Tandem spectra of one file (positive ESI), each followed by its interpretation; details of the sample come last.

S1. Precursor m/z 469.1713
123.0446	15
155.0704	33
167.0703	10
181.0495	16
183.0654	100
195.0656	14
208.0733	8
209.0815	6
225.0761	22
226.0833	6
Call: Likely formula C22H28O11 ([M+H]+, ion C22H29O11+). It comes off at 4.0 min.
Ranked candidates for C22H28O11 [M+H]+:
  COc1cc(C(=O)C(CO)Oc2c(OC)cc(C(O)C(O)CO)cc2OC)cc(OC)c1O (in silico): 0.13
  something else: 0.87
Annotated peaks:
  123.0446 C7H7O2+
  155.0704 C8H11O3+
  167.0703 C9H11O3+
  181.0495 C9H9O4+
  183.0654 C9H11O4+
  195.0656 C10H11O4+
  209.0815 C11H13O4+
  225.0761 C11H13O5+

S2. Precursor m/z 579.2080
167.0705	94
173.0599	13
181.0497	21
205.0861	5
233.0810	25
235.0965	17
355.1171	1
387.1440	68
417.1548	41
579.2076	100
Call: Ion formula C28H35O13+; adduct and structure open. It comes off at 4.1 min.
Annotated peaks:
  167.0705 C9H11O3+
  173.0599 C11H9O2+
  181.0497 C9H9O4+
  205.0861 C12H13O3+
  233.0810 C13H13O4+
  235.0965 C13H15O4+
  387.1440 C21H23O7+ (C7H12O6 lost)
  417.1548 C22H25O8+ (C6H10O5 lost)
  579.2076 C28H35O13+ (precursor)

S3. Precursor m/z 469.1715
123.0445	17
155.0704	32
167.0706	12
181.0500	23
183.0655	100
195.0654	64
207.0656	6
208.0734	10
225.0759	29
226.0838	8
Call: Likely formula C22H28O11 ([M+H]+, ion C22H29O11+). It comes off at 4.1 min.
Ranked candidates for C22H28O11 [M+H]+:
  COc1cc(C(=O)C(CO)Oc2c(OC)cc(C(O)C(O)CO)cc2OC)cc(OC)c1O (in silico): 0.13
  something else: 0.87
Annotated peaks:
  123.0445 C7H7O2+
  155.0704 C8H11O3+
  167.0706 C9H11O3+
  181.0500 C9H9O4+
  183.0655 C9H11O4+
  195.0654 C10H11O4+
  207.0656 C11H11O4+
  208.0734 C11H12O4+•
  225.0759 C11H13O5+

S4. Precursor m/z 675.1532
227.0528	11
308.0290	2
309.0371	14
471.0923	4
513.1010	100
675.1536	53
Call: Likely formula C29H32O17 ([M+Na]+, ion C29H32NaO17+). It comes off at 4.0 min.
Ranked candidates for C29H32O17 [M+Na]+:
  CC(=O)OCC1OC(Oc2c(-c3ccc(O)cc3)oc3cc(OC4OC(CO)C(O)C(O)C4O)cc(O)c3c2=O)C(O)C(O)C1O: 0.46
  something else: 0.54
Annotated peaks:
  227.0528 C8H12NaO6+
  309.0371 C15H10NaO6+
  513.1010 C23H22NaO12+ (C6H10O5 lost)
  675.1536 C29H32NaO17+ (precursor)

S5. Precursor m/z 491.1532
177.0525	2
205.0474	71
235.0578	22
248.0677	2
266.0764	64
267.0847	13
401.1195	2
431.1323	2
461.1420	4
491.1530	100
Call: Likely formula C22H28O11 ([M+Na]+, ion C22H28NaO11+). It comes off at 4.1 min.
Ranked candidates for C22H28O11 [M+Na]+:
  COc1cc(C(=O)C(CO)Oc2c(OC)cc(C(O)C(O)CO)cc2OC)cc(OC)c1O (in silico): 0.19
  something else: 0.81
Annotated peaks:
  205.0474 C9H10NaO4+
  235.0578 C10H12NaO5+
  266.0764 C11H15NaO6+•
  267.0847 C11H16NaO6+
  461.1420 C21H26NaO10+ (CH2O lost)
  491.1530 C22H28NaO11+ (precursor)

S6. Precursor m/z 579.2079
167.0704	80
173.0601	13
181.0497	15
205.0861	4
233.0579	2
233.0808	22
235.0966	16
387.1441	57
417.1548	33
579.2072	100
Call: Ion formula C28H35O13+; adduct and structure open. Class: Lignan glycosides. It comes off at 4.1 min.
Annotated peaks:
  167.0704 C9H11O3+
  173.0601 C11H9O2+
  181.0497 C9H9O4+
  205.0861 C12H13O3+
  233.0808 C13H13O4+
  235.0966 C13H15O4+
  387.1441 C21H23O7+ (C7H12O6 lost)
  417.1548 C22H25O8+ (C6H10O5 lost)
  579.2072 C28H35O13+ (precursor)

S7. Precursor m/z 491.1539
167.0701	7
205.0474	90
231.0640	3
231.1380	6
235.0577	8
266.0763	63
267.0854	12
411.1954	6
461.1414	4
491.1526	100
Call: Likely formula C22H28O11 ([M+Na]+, ion C22H28NaO11+). It comes off at 4.0 min.
Ranked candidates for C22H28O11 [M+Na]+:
  COc1cc(C(=O)C(CO)Oc2c(OC)cc(C(O)C(O)CO)cc2OC)cc(OC)c1O (in silico): 0.19
  something else: 0.81
Annotated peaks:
  167.0701 C9H11O3+
  205.0474 C9H10NaO4+
  231.1380 C15H19O2+
  235.0577 C10H12NaO5+
  266.0763 C11H15NaO6+•
  267.0854 C11H16NaO6+
  461.1414 C21H26NaO10+ (CH2O lost)
  491.1526 C22H28NaO11+ (precursor)

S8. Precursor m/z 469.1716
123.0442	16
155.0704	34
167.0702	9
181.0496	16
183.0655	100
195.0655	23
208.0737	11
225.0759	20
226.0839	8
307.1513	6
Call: Likely formula C22H28O11 ([M+H]+, ion C22H29O11+). It comes off at 4.0 min.
Ranked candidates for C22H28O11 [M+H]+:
  COc1cc(C(=O)C(CO)Oc2c(OC)cc(C(O)C(O)CO)cc2OC)cc(OC)c1O (in silico): 0.13
  something else: 0.87
Annotated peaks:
  123.0442 C7H7O2+
  155.0704 C8H11O3+
  167.0702 C9H11O3+
  181.0496 C9H9O4+
  183.0655 C9H11O4+
  195.0655 C10H11O4+
  208.0737 C11H12O4+•
  225.0759 C11H13O5+

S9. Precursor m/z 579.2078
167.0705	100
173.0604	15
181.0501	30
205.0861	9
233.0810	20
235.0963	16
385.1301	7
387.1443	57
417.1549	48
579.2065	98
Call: Ion formula C28H35O13+; adduct and structure open. It comes off at 4.2 min.
Annotated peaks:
  167.0705 C9H11O3+
  173.0604 C11H9O2+
  181.0501 C9H9O4+
  205.0861 C12H13O3+
  233.0810 C13H13O4+
  235.0963 C13H15O4+
  385.1301 C21H21O7+ (C7H14O6 lost)
  387.1443 C21H23O7+ (C7H12O6 lost)
  417.1549 C22H25O8+ (C6H10O5 lost)
  579.2065 C28H35O13+ (precursor)

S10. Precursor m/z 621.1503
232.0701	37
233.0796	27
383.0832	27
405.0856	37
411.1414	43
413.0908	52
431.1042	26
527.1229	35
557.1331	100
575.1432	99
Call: No annotation. It comes off at 4.2 min.

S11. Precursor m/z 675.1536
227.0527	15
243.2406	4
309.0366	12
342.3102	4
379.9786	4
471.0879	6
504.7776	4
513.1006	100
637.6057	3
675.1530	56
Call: Likely formula C29H32O17 ([M+Na]+, ion C29H32NaO17+). Class: Flavonoids. It comes off at 4.0 min.
Ranked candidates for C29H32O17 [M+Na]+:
  CC(=O)OCC1OC(Oc2c(-c3ccc(O)cc3)oc3cc(OC4OC(CO)C(O)C(O)C4O)cc(O)c3c2=O)C(O)C(O)C1O: 0.46
  something else: 0.54
Annotated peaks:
  227.0527 C8H12NaO6+
  309.0366 C15H10NaO6+
  513.1006 C23H22NaO12+ (C6H10O5 lost)
  675.1530 C29H32NaO17+ (precursor)

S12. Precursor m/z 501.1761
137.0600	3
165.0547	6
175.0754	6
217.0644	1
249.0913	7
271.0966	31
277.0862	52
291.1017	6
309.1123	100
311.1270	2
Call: Ion formula probably C26H29O10+. It comes off at 4.2 min.
Annotated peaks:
  165.0547 C9H9O3+
  175.0754 C11H11O2+
  249.0913 C17H13O2+
  271.0966 C16H15O4+
  277.0862 C18H13O3+
  291.1017 C19H15O3+
  309.1123 C19H17O4+ (C7H12O6 lost)

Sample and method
Organism or sample type: Petasites hybridus
Instrument: Orbitrap Fusion
Setting: botanical garden, adult live plants
Material: leaf
Data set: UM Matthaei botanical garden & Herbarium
Tags: Plant peptides
MassIVE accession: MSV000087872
